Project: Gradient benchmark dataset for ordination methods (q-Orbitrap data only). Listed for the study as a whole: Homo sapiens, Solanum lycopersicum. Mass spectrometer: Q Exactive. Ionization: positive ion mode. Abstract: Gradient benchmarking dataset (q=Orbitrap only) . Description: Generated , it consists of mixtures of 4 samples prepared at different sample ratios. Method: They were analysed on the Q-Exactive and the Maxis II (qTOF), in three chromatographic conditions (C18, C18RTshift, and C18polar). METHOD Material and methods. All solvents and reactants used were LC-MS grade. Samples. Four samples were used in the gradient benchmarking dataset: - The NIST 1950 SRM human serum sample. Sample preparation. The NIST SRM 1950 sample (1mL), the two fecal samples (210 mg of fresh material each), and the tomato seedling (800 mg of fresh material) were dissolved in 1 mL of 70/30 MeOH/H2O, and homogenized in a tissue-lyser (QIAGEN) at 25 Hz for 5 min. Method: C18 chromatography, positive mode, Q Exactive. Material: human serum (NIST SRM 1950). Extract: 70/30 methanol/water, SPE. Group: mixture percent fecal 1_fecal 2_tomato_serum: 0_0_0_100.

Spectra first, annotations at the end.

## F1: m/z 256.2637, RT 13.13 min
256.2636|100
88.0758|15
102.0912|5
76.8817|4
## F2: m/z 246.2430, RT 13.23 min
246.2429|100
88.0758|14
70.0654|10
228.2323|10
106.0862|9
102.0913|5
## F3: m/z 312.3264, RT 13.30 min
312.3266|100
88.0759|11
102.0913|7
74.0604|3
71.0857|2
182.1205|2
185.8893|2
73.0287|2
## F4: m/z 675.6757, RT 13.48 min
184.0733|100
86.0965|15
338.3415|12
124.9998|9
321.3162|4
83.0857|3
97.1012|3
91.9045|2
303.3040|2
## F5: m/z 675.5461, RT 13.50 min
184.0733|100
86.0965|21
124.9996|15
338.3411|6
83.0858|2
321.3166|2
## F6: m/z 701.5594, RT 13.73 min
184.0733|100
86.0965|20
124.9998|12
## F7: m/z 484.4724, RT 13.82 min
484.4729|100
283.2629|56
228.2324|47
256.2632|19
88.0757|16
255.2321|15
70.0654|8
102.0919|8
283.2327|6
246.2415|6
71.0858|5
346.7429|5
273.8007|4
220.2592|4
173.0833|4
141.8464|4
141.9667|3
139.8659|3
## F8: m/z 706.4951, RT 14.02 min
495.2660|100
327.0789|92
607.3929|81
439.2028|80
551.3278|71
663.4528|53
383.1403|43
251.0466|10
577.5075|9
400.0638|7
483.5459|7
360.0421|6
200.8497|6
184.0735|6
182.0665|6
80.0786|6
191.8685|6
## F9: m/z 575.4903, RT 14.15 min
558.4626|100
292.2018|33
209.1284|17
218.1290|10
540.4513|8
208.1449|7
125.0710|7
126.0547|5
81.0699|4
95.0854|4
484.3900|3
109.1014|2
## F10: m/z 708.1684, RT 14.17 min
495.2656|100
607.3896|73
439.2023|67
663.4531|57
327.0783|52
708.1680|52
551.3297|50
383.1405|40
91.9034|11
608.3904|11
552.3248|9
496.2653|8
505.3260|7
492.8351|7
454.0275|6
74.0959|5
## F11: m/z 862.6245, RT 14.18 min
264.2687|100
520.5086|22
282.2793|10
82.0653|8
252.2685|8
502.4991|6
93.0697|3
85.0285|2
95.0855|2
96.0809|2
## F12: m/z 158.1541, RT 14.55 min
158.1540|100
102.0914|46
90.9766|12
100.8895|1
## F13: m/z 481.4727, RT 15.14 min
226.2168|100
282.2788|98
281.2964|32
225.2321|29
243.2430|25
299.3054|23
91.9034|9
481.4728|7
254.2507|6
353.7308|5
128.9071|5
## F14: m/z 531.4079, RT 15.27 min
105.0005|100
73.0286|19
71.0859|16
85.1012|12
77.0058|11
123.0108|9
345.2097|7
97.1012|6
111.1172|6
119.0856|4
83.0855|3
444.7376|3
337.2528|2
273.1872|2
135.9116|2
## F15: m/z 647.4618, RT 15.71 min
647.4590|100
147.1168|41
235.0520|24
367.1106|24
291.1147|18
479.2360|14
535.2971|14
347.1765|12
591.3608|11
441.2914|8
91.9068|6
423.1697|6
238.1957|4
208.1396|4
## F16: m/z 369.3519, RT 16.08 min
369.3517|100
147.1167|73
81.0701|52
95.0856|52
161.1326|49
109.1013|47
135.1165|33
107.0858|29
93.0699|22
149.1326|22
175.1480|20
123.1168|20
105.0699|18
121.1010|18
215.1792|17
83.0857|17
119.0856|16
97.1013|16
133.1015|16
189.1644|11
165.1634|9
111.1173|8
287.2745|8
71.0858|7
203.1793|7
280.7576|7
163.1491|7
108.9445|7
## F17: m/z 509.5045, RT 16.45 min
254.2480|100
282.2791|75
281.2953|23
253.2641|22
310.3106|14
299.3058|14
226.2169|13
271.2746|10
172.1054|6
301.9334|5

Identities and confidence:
F1 (256.2637): Composition C16H34NO+; not identified further. Possibly formed in the source.
Fragment ions: 256.2636: precursor; 102.0912: C5H12NO+; 88.0758: C4H10NO+
F2 (246.2430): Composition C14H32NO2+; not identified further. Estimated probability 1.00.
Fragment ions: 246.2429: precursor; 228.2323: C14H30NO+ (loss of H2O)
F3 (312.3264): Likely formula C20H41NO ([M+H]+, ion C20H42NO+).
Chance of each structure for C20H41NO [M+H]+: Icosanamide, CCCCCCCCCCCCCCCCCCCC(N)=O 46%; something else 54%
Fragment ions: 312.3266: precursor; 102.0913: C5H12NO+; 88.0759: C4H10NO+; 74.0604: C3H8NO+; 71.0857: C5H11+
F4 (675.6757): Unknown.
F5 (675.5461): Fragments are those of a sphingomyelin. Mass fits SM 32:1;O2, C37H75N2O6P, as [M+H]+.
Fragment ions: 338.3411: C22H44NO+; 184.0733: C5H15NO4P+; 124.9996: C2H6O4P+; 86.0965: C5H12N+
F6 (701.5594): SM 34:2;O2, C39H77N2O6P, [M+H]+; sphingomyelin by its class-specific fragments.
Fragment ions: 184.0733: C5H15NO4P+; 124.9998: C2H6O4P+; 86.0965: C5H12N+
F7 (484.4724): Tentative composition C30H62NO3+. Estimated probability 0.75.
Fragment ions: 484.4729: precursor; 283.2629: C18H35O2+; 256.2632: C16H34NO+; 255.2321: C16H31O2+; 228.2324: C14H30NO+; 102.0919: C5H12NO+; 88.0757: C4H10NO+; 71.0858: C5H11+; 70.0654: C4H8N+
F8 (706.4951): Unknown.
F9 (575.4903): Composition C34H63N4O3+; not identified further.
Fragment ions: 558.4626: C34H60N3O3+ (loss of NH3); 540.4513: C34H58N3O2+ (loss of H2O + NH3); 292.2018: C16H26N3O2+; 218.1290: C12H16N3O+; 209.1284: C11H17N2O2+; 208.1449: C11H18N3O+; 126.0547: C6H8NO2+; 125.0710: C6H9N2O+; 81.0699: C6H9+
F10 (708.1684): Unassigned.
F11 (862.6245): Likely formula C46H87NO13 ([M+H]+, ion C46H88NO13+). Class: Sphingolipids.
Fragment ions: 520.5086: C34H66NO2+; 502.4991: C34H64NO+; 282.2793: C18H36NO+; 264.2687: C18H34N+; 252.2685: C17H34N+; 82.0653: C5H8N+
F12 (158.1541): Likely formula C9H19NO ([M+H]+, ion C9H20NO+). Estimated probability 0.92.
Fragment ions: 158.1540: precursor; 102.0914: C5H12NO+ (loss of C4H8)
F13 (481.4727): Likely formula C30H60N2O2 ([M+H]+, ion C30H61N2O2+). Estimated probability 0.95.
Chance of each structure for C30H60N2O2 [M+H]+: CCCCCCCCCCCCCCCC(=O)NCCNC(=O)CCCCCCCCCCC (in silico) 18%; something else 82%
Fragment ions: 481.4728: precursor; 299.3054: C18H39N2O+; 282.2788: C18H36NO+; 243.2430: C14H31N2O+; 226.2168: C14H28NO+; 225.2321: C14H29N2+
F14 (531.4079): [M+H]+ of C30H58O5S; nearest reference CCCCCCCCCCCCOC(=O)CCSCCC(=O)OCCCCCCC(O)CCCCC, or a close isomer. Chain isomers are possible.
Fragment ions: 345.2097: C18H33O4S+; 123.0108: C3H7O3S+; 119.0856: C9H11+; 111.1172: C8H15+; 105.0005: C3H5O2S+; 97.1012: C7H13+; 85.1012: C6H13+; 83.0855: C6H11+; 77.0058: C2H5OS+; 73.0286: C3H5O2+; 71.0859: C5H11+
F15 (647.4618): No annotation.
F16 (369.3519): Composition C27H45+; not identified further. Class: Steroids and steroid derivatives.
Fragment ions: 369.3517: precursor; 215.1792: C16H23+; 203.1793: C15H23+; 189.1644: C14H21+; 175.1480: C13H19+; 165.1634: C12H21+; 163.1491: C12H19+; 161.1326: C12H17+; 149.1326: C11H17+; 147.1167: C11H15+; 135.1165: C10H15+; 133.1015: C10H13+; 123.1168: C9H15+; 121.1010: C9H13+; 119.0856: C9H11+; 111.1173: C8H15+; 109.1013: C8H13+; 107.0858: C8H11+; 105.0699: C8H9+; 97.1013: C7H13+; 95.0856: C7H11+; 93.0699: C7H9+; 83.0857: C6H11+; 81.0701: C6H9+; 71.0858: C5H11+
F17 (509.5045): Likely formula C32H64N2O2 ([M+H]+, ion C32H65N2O2+). Class: Fatty Acyls. Estimated probability 0.93.
Chance of each structure for C32H64N2O2 [M+H]+: N-[2-(tetradecanoylamino)ethyl]hexadecanamide, CCCCCCCCCCCCCCCC(=O)NCCNC(=O)CCCCCCCCCCCCC 50%; something else 50%
Fragment ions: 310.3106: C20H40NO+; 299.3058: C18H39N2O+; 282.2791: C18H36NO+; 281.2953: C18H37N2+; 271.2746: C16H35N2O+; 254.2480: C16H32NO+; 253.2641: C16H33N2+; 226.2169: C14H28NO+
